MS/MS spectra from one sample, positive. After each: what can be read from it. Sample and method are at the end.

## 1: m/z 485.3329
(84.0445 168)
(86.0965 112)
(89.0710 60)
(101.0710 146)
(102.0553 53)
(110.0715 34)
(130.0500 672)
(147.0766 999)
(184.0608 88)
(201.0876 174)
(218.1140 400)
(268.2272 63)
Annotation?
C24H45N4O6+; most likely C24H44N4O6 as [M+H]+. No structure assigned. tR 5.8 min.
Chance of each structure for C24H44N4O6 [M+H]+: CCCCCCCCCCCCCC(=O)NCC(=O)NC(C)C(=O)NC(CCC(N)=O)C(=O)O, p=0.49 | other, p=0.51
Annotated peaks: 268.2272 = C16H30NO2+ | 218.1140 = C8H16N3O4+ | 201.0876 = C8H13N2O4+ | 184.0608 = C8H10NO4+ | 147.0766 = C5H11N2O3+ | 130.0500 = C5H8NO3+ | 102.0553 = C4H8NO2+ | 101.0710 = C4H9N2O+ | 89.0710 = C3H9N2O+ | 86.0965 = C5H12N+ | 84.0445 = C4H6NO+

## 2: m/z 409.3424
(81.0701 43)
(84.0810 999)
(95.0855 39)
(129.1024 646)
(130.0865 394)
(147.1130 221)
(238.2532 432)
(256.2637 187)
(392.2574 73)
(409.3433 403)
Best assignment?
C24H44N2O3, [M+H]+: FA 18:2 amide of lysine or an isomer (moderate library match). The chain is known only by its carbons and double bonds. Class: N-acyl amide. tR 5.8 min.
Annotated peaks: 409.3433 = precursor | 147.1130 = C6H15N2O2+ | 130.0865 = C6H12NO2+ | 95.0855 = C7H11+ | 84.0810 = C5H10N+ | 81.0701 = C6H9+

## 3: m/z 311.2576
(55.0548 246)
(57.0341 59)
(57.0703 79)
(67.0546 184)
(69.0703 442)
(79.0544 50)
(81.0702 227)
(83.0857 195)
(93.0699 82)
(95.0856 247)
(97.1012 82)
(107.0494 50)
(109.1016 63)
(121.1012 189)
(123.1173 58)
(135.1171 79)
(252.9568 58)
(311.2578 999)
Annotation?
Composition C19H35O3+; not identified further. Likely class: Fatty Acyls. tR 5.8 min.
Annotated peaks: 311.2578 = precursor | 135.1171 = C10H15+ | 123.1173 = C9H15+ | 121.1012 = C9H13+ | 109.1016 = C8H13+ | 107.0494 = C7H7O+ | 97.1012 = C7H13+ | 95.0856 = C7H11+ | 93.0699 = C7H9+ | 83.0857 = C6H11+ | 81.0702 = C6H9+ | 79.0544 = C6H7+ | 69.0703 = C5H9+ | 67.0546 = C5H7+ | 57.0703 = C4H9+ | 57.0341 = C3H5O+ | 55.0548 = C4H7+

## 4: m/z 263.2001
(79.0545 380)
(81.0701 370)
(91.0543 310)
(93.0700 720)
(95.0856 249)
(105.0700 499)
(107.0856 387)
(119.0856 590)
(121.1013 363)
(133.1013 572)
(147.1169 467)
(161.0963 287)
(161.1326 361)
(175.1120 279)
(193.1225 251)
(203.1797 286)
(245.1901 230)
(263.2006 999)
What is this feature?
Composition C17H27O2+; not identified further. tR 5.8 min.
Annotated peaks: 263.2006 = precursor | 245.1901 = C17H25O+ (loss of H2O) | 203.1797 = C15H23+ (loss of C2H4O2) | 193.1225 = C12H17O2+ (loss of C5H10) | 175.1120 = C12H15O+ (loss of C5H12O) | 161.1326 = C12H17+ | 161.0963 = C11H13O+ | 147.1169 = C11H15+ | 133.1013 = C10H13+ | 121.1013 = C9H13+ | 119.0856 = C9H11+ | 107.0856 = C8H11+ | 105.0700 = C8H9+ | 95.0856 = C7H11+ | 93.0700 = C7H9+ | 91.0543 = C7H7+ | 81.0701 = C6H9+ | 79.0545 = C6H7+

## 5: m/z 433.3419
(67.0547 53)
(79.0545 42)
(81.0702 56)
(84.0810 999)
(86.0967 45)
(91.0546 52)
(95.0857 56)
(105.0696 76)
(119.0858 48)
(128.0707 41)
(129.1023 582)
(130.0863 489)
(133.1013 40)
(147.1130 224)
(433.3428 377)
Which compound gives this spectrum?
[M+H]+ of FA 20:4 amide of lysine, C26H44N2O3; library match, given at the level the spectrum supports. tR 5.8 min.
Annotated peaks: 433.3428 = precursor | 147.1130 = C6H15N2O2+ | 133.1013 = C10H13+ | 130.0863 = C6H12NO2+ | 128.0707 = C6H10NO2+ | 119.0858 = C9H11+ | 105.0696 = C8H9+ | 95.0857 = C7H11+ | 91.0546 = C7H7+ | 84.0810 = C5H10N+ | 81.0702 = C6H9+ | 79.0545 = C6H7+ | 67.0547 = C5H7+

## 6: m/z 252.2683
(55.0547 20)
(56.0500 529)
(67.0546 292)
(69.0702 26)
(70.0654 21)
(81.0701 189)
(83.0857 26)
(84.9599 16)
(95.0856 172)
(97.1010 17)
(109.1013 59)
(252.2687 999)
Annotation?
Composition C17H34N+; not identified further. tR 5.8 min.
Annotated peaks: 252.2687 = precursor | 109.1013 = C8H13+ | 95.0856 = C7H11+ | 83.0857 = C6H11+ | 81.0701 = C6H9+ | 69.0702 = C5H9+ | 67.0546 = C5H7+ | 56.0500 = C3H6N+

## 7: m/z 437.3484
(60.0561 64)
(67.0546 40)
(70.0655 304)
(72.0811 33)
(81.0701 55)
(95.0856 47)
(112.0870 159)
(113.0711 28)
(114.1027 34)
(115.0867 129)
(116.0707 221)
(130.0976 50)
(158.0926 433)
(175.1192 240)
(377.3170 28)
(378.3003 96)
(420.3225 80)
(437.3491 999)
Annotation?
C24H45N4O3+; most likely C24H44N4O3 as [M+H]+. No structure assigned. Likely class: Carboxylic acids and derivatives. tR 5.9 min.
Annotated peaks: 437.3491 = precursor | 420.3225 = C24H42N3O3+ (loss of NH3) | 378.3003 = C23H40NO3+ (loss of CH5N3) | 377.3170 = C23H41N2O2+ (loss of CH4N2O) | 175.1192 = C6H15N4O2+ | 158.0926 = C6H12N3O2+ | 130.0976 = C5H12N3O+ | 116.0707 = C5H10NO2+ | 115.0867 = C5H11N2O+ | 114.1027 = C5H12N3+ | 113.0711 = C5H9N2O+ | 112.0870 = C5H10N3+ | 95.0856 = C7H11+ | 81.0701 = C6H9+ | 72.0811 = C4H10N+ | 70.0655 = C4H8N+ | 67.0546 = C5H7+

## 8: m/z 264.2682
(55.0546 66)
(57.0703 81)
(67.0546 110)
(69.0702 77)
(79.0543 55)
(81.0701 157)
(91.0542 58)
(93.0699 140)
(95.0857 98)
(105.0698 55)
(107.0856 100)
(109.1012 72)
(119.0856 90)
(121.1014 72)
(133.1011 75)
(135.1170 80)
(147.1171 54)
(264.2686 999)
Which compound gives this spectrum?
Best ion formula, uncertain: C18H34N+. tR 5.9 min.
Annotated peaks: 264.2686 = precursor | 135.1170 = C10H15+ | 133.1011 = C10H13+ | 121.1014 = C9H13+ | 119.0856 = C9H11+ | 109.1012 = C8H13+ | 107.0856 = C8H11+ | 105.0698 = C8H9+ | 95.0857 = C7H11+ | 93.0699 = C7H9+ | 91.0542 = C7H7+ | 81.0701 = C6H9+ | 79.0543 = C6H7+ | 69.0702 = C5H9+ | 67.0546 = C5H7+ | 57.0703 = C4H9+ | 55.0546 = C4H7+

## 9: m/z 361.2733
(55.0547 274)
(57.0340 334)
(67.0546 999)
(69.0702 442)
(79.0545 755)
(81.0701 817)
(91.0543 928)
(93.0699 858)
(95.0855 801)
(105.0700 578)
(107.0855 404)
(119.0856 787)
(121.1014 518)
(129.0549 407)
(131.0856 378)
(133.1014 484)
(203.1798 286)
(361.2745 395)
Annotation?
Composition C23H37O3+; not identified further. tR 5.9 min.
Annotated peaks: 361.2745 = precursor | 203.1798 = C15H23+ | 133.1014 = C10H13+ | 131.0856 = C10H11+ | 129.0549 = C6H9O3+ | 121.1014 = C9H13+ | 119.0856 = C9H11+ | 107.0855 = C8H11+ | 105.0700 = C8H9+ | 95.0855 = C7H11+ | 93.0699 = C7H9+ | 91.0543 = C7H7+ | 81.0701 = C6H9+ | 79.0545 = C6H7+ | 69.0702 = C5H9+ | 67.0546 = C5H7+ | 57.0340 = C3H5O+ | 55.0547 = C4H7+

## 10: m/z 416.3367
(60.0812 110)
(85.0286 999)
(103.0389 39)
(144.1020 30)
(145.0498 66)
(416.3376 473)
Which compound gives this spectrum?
Fragments are those of a acylcarnitine. Mass fits CAR 16:0;O, C23H45NO5, as [M+H]+. tR 5.9 min.
Annotated peaks: 416.3376 = precursor | 145.0498 = C6H9O4+ | 85.0286 = C4H5O2+ | 60.0812 = C3H10N+

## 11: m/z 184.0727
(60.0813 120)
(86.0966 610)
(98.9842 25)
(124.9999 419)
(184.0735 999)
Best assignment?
Composition C5H15NO4P+; not identified further. tR 5.9 min.
Annotated peaks: 184.0735 = precursor | 124.9999 = C2H6O4P+ (loss of C3H9N) | 98.9842 = H4O4P+ (loss of C5H11N) | 86.0966 = C5H12N+ (loss of H3PO4) | 60.0813 = C3H10N+

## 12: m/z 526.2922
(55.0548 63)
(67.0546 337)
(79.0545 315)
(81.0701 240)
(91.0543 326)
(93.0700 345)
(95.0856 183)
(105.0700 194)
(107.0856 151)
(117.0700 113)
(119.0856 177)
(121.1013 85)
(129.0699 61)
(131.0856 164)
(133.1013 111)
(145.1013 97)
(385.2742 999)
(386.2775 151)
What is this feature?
LPE 22:6, C27H44NO7P, [M+H]+; lysophosphatidylethanolamine by its class-specific fragments. tR 5.9 min.
Annotated peaks: 385.2742 = C25H37O3+ | 145.1013 = C11H13+ | 133.1013 = C10H13+ | 131.0856 = C10H11+ | 129.0699 = C10H9+ | 121.1013 = C9H13+ | 119.0856 = C9H11+ | 117.0700 = C9H9+ | 107.0856 = C8H11+ | 105.0700 = C8H9+ | 95.0856 = C7H11+ | 93.0700 = C7H9+ | 91.0543 = C7H7+ | 81.0701 = C6H9+ | 79.0545 = C6H7+ | 67.0546 = C5H7+ | 55.0548 = C4H7+

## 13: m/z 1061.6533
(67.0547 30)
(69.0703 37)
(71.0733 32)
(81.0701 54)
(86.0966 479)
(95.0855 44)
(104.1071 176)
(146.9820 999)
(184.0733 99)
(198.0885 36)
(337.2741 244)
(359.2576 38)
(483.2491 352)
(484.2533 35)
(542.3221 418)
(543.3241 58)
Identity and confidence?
Composition C52H100N2NaO14P2+; not identified further. tR 6.0 min.
Annotated peaks: 146.9820 = C2H5NaO4P+ | 104.1071 = C5H14NO+ | 95.0855 = C7H11+ | 86.0966 = C5H12N+ | 81.0701 = C6H9+

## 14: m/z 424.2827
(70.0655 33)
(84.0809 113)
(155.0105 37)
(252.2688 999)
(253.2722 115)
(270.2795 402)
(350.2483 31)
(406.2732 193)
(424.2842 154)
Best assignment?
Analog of LPE O-16:1; mass difference -14.0157, -CH2. Formula C20H42NO6P, [M+H]+. Likely change: one CH2 fewer (demethylated form or lower homolog). The link is tentative. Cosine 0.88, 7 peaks. tR 6.0 min.
Annotated peaks: 424.2842 = precursor | 406.2732 = C20H41NO5P+ (loss of H2O) | 270.2795 = C17H36NO+ | 252.2688 = C17H34N+ | 155.0105 = C3H8O5P+ | 84.0809 = C5H10N+ | 70.0655 = C4H8N+

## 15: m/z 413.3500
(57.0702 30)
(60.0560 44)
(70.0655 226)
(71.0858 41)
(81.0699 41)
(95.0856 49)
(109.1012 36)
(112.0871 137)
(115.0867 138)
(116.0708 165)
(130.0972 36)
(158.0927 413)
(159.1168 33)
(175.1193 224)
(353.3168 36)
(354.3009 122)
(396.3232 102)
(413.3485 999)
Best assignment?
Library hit: C16:0 N-Acyl Arginine; C22H44N4O3; [M+H]+; CCCCCCCCCCCCCCCC(=O)NC(CCCN=C(N)N)C(=O)O. Chain isomers are possible. tR 6.0 min.
Annotated peaks: 413.3485 = precursor | 396.3232 = C22H42N3O3+ (loss of NH3) | 354.3009 = C21H40NO3+ (loss of CH5N3) | 353.3168 = C21H41N2O2+ (loss of CH4N2O) | 175.1193 = C6H15N4O2+ | 158.0927 = C6H12N3O2+ | 130.0972 = C5H12N3O+ | 116.0708 = C5H10NO2+ | 115.0867 = C5H11N2O+ | 112.0871 = C5H10N3+ | 109.1012 = C8H13+ | 95.0856 = C7H11+ | 81.0699 = C6H9+ | 71.0858 = C5H11+ | 70.0655 = C4H8N+ | 57.0702 = C4H9+

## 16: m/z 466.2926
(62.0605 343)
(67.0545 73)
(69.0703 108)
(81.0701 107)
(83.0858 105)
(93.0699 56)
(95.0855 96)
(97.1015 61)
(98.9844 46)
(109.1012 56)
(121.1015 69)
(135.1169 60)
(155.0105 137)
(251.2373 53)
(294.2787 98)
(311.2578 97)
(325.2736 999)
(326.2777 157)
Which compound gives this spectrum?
[M+H]+ of LPE 17:1, C22H44NO7P (rule-based lipid annotation). tR 6.1 min.
Annotated peaks: 325.2736 = C20H37O3+ | 311.2578 = C19H35O3+ | 294.2787 = C19H36NO+ | 251.2373 = C17H31O+ | 155.0105 = C3H8O5P+ | 135.1169 = C10H15+ | 121.1015 = C9H13+ | 109.1012 = C8H13+ | 98.9844 = H4O4P+ | 97.1015 = C7H13+ | 95.0855 = C7H11+ | 93.0699 = C7H9+ | 83.0858 = C6H11+ | 81.0701 = C6H9+ | 69.0703 = C5H9+ | 67.0545 = C5H7+ | 62.0605 = C2H8NO+

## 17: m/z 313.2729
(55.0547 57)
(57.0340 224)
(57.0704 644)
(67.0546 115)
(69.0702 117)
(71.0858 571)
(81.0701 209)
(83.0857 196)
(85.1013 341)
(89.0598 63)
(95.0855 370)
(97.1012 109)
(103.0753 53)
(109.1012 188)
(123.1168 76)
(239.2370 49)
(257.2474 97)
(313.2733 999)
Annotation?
Composition C19H37O3+; not identified further. Likely class: Glycerolipids. May be an in-source fragment. tR 6.1 min.
Annotated peaks: 313.2733 = precursor | 257.2474 = C16H33O2+ (loss of C3H4O) | 239.2370 = C16H31O+ (loss of C3H6O2) | 123.1168 = C9H15+ | 109.1012 = C8H13+ | 103.0753 = C5H11O2+ | 97.1012 = C7H13+ | 95.0855 = C7H11+ | 85.1013 = C6H13+ | 83.0857 = C6H11+ | 81.0701 = C6H9+ | 71.0858 = C5H11+ | 69.0702 = C5H9+ | 67.0546 = C5H7+ | 57.0704 = C4H9+ | 57.0340 = C3H5O+ | 55.0547 = C4H7+

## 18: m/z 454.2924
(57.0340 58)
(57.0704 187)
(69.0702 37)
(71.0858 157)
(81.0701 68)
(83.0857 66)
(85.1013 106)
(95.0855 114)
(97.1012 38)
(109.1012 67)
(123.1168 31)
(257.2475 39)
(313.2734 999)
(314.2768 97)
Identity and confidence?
Fragments are those of a lysophosphatidylethanolamine. Mass fits LPE 16:0, C21H44NO7P, as [M+H]+. The spectrum gives chain length, not branching or attachment site. tR 6.1 min.
Annotated peaks: 313.2734 = C19H37O3+ | 109.1012 = C8H13+ | 95.0855 = C7H11+ | 85.1013 = C6H13+ | 83.0857 = C6H11+ | 81.0701 = C6H9+ | 71.0858 = C5H11+ | 57.0704 = C4H9+ | 57.0340 = C3H5O+

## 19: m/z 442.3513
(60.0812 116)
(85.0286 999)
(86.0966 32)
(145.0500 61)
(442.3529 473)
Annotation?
CAR 18:1;O, C25H47NO5, [M+H]+; acylcarnitine by its class-specific fragments. The places of the oxygens and of any double bond are not determined. tR 6.1 min.
Annotated peaks: 442.3529 = precursor | 145.0500 = C6H9O4+ | 85.0286 = C4H5O2+ | 60.0812 = C3H10N+

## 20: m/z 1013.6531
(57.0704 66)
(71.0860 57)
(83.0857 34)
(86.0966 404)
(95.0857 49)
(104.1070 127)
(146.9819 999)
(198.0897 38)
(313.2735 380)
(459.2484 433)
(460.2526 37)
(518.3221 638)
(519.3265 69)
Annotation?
Composition C48H100N2NaO14P2+; not identified further. Likely class: Glycerophospholipids. tR 6.1 min.
Annotated peaks: 518.3221 = C24H50NNaO7P+ | 146.9819 = C2H5NaO4P+ | 104.1070 = C5H14NO+ | 95.0857 = C7H11+ | 86.0966 = C5H12N+ | 71.0860 = C5H11+ | 57.0704 = C4H9+

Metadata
Source: Mus musculus
Mass spectrometer: Q Exactive
Sample: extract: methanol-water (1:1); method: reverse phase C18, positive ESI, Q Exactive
Project: ABX 3D Mouse Plates 1-16
Accession: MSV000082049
